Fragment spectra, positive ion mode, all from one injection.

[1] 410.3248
+++ (above 25% of base peak) | 84.0807 357.2776 [C24H37O2+ (2 H2O + NH3 lost)]
++ (5-25%) | 81.0698 [C6H9+] 85.0840 93.0696 [C7H9+] 95.0854 [C7H11+] 105.0697 [C8H9+] 107.0853 [C8H11+] 109.1011 [C8H13+] 121.1009 [C9H13+] 135.1165 [C10H15+] 147.1164 [C11H15+] 215.1793 [C16H23+] 339.2661
Annotation: The ion is C24H44NO4+. (p = 1.00). Retention 412 s.

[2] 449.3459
+++ (above 25% of base peak) | 55.0544 [C4H7+] 57.0700 [C4H9+] 67.0542 [C5H7+] 69.0700 [C5H9+] 79.0541 [C6H7+] 81.0697 [C6H9+] 93.0698 [C7H9+] 95.0854 [C7H11+] 109.1013 [C8H13+] 121.1010 [C9H13+] 349.3088 [C23H41O2+] 395.3146 [C24H43O4+ (3 H2O lost)]
++ (5-25%) | 105.0696 [C8H9+] 107.0853 [C8H11+]
Annotation: The ion is C24H49O7+. This ion alone may not settle the call. (p = 0.92). Retention 361 s.

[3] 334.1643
+++ (above 25% of base peak) | 107.0490 [C7H7O+] 133.0646 [C9H9O+] 281.1165 [C18H17O3+ (2 H2O + NH3 lost)]
++ (5-25%) | 105.0697 [C8H9+] 145.0646 [C10H9O+] 161.0594 [C10H9O2+] 179.0705 [C10H11O3+] 187.0752 [C12H11O2+] 205.0857 [C12H13O3+] 239.1066 263.1060 [C18H15O2+ (H9NO3 lost)]
+ (below 5%) | 159.0802 [C11H11O+] 299.1277 [C18H19O4+ (H2O + NH3 lost)] 334.1671 [C18H24NO5+ precursor]
Annotation: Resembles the [M+NH4]+ spectrum of Enterolactone (O=C1OCC(Cc2cccc(O)c2)C1Cc1cccc(O)c1, m/z 316.1543); the precursor differs by +H2O. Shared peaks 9, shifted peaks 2. That gives C18H24NO5+. The formula is firmer than the structure. Retention 264 s.

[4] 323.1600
+++ (above 25% of base peak) | 124.0755 [C7H10NO+] 136.0756 [C8H10NO+] 164.0704 [C9H10NO2+] 182.0809 [C9H12NO3+]
++ (5-25%) | 86.0961 [C5H12N+] 96.0443 [C5H6NO+] 96.0806 [C6H10N+]
+ (below 5%) | 69.0696 [C5H9+] 79.0541 81.0699 97.0645 138.0910 146.0595 323.1598 [C16H23N2O5+ precursor]
Annotation: Best ion formula, uncertain: C16H23N2O5+. This ion alone may not settle the call. (p = 0.56). Retention 247 s.

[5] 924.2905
+++ (above 25% of base peak) | 147.0438 [C9H7O2+]
++ (5-25%) | 109.0283 [C6H5O2+] 119.0490 [C8H7O+] 127.0386 [C6H7O3+]
+ (below 5%) | 81.0333 97.0282
Annotation: Likely formula C45H46O20 ([M+NH4]+, ion C45H50NO20+). Class: Carboxylic acids and derivatives. (p = 0.96). Retention 340 s.
Candidates for C45H46O20 [M+NH4]+, with the chance of each: CC(=O)OCC1OC(OC2(COC(=O)C=Cc3ccc(O)cc3)OC(COC(=O)C=Cc3ccc(O)cc3)C(O)C2OC(=O)C=Cc2ccc(O)cc2)C(OC(C)=O)C(O)C1OC(C)=O (in silico) (0.20) | not listed (0.80)

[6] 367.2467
+++ (above 25% of base peak) | 55.0544 [C4H7+] 67.0542 [C5H7+] 69.0699 [C5H9+] 71.0854 [C5H11+] 81.0697 [C6H9+] 95.0854 [C7H11+] 99.0803 [C6H11O+] 293.2104 [C18H29O3+ (C3H6O2 lost)] 367.2472 [C21H35O5+ precursor]
++ (5-25%) | 79.0543 [C6H7+] 93.0697 [C7H9+] 97.1009 [C7H13+] 107.0852 [C8H11+] 275.2002 [C18H27O2+ (C3H8O3 lost)]
Annotation: The ion is C21H35O5+. (p = 0.96). Retention 398 s.

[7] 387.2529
+++ (above 25% of base peak) | 95.0854 [C7H11+] 369.2406 [C24H33O3+ (H2O lost)] 387.2514 [C24H35O4+ precursor]
++ (5-25%) | 67.0542 81.0698 [C6H9+] 93.0698 [C7H9+] 105.0699 [C8H9+] 107.0853 [C8H11+] 119.0855 [C9H11+] 121.1011 [C9H13+] 145.1010 [C11H13+] 173.0959 [C12H13O+] 175.1112 [C12H15O+] 351.2289
Annotation: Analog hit: a known compound | CC(CCC(=O)O)C1CCC2C3CC(=O)C4CC(O)CCC4(C)C3CCC12C | [M+H]+ | delta -4.0313 | -H4. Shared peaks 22, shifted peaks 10. Ion C24H35O4+, neutral C24H34O4. Treat the relationship as a lead only. Retention 347 s.

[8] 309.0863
+++ (above 25% of base peak) | 144.0805 206.0834 [C14H10N2+•] 263.0807 [C16H11N2O2+ (CH2O2 lost)] 309.0864 [C17H13N2O4+ precursor]
++ (5-25%) | 59.0493 79.0540 [C6H7+] 81.0697 91.0541 [C7H7+] 93.0698 95.0854 107.0488 [C7H7O+] 273.1831 281.0906 [C16H13N2O3+ (CO lost)] 291.1943
Annotation: Likely formula C17H12N2O4 ([M+H]+, ion C17H13N2O4+). (p = 0.83). Retention 313 s.
Candidates for C17H12N2O4 [M+H]+, with the chance of each: Flazin, O=C(O)c1cc2c([nH]c3ccccc32)c(-c2ccc(CO)o2)n1 (0.38) | O=C(O)c1cccc2[nH]c(C=Cc3ccc4c(c3)OOC4)nc12 (0.16) | Cc1cc2c(o1)c(-c1ccc(C(=O)O)o1)nn2-c1ccccc1 (0.08) | O=C(O)c1ccc2c(=O)n3c(c(O)c2n1)-c1ccccc1CC3 (0.03) | not listed (0.35)

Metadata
Species: Mus musculus
Mass spectrometer: Q Exactive
Extract: 70% methanol
Material: feces
Dataset: BAAT knockout mouse metabolome
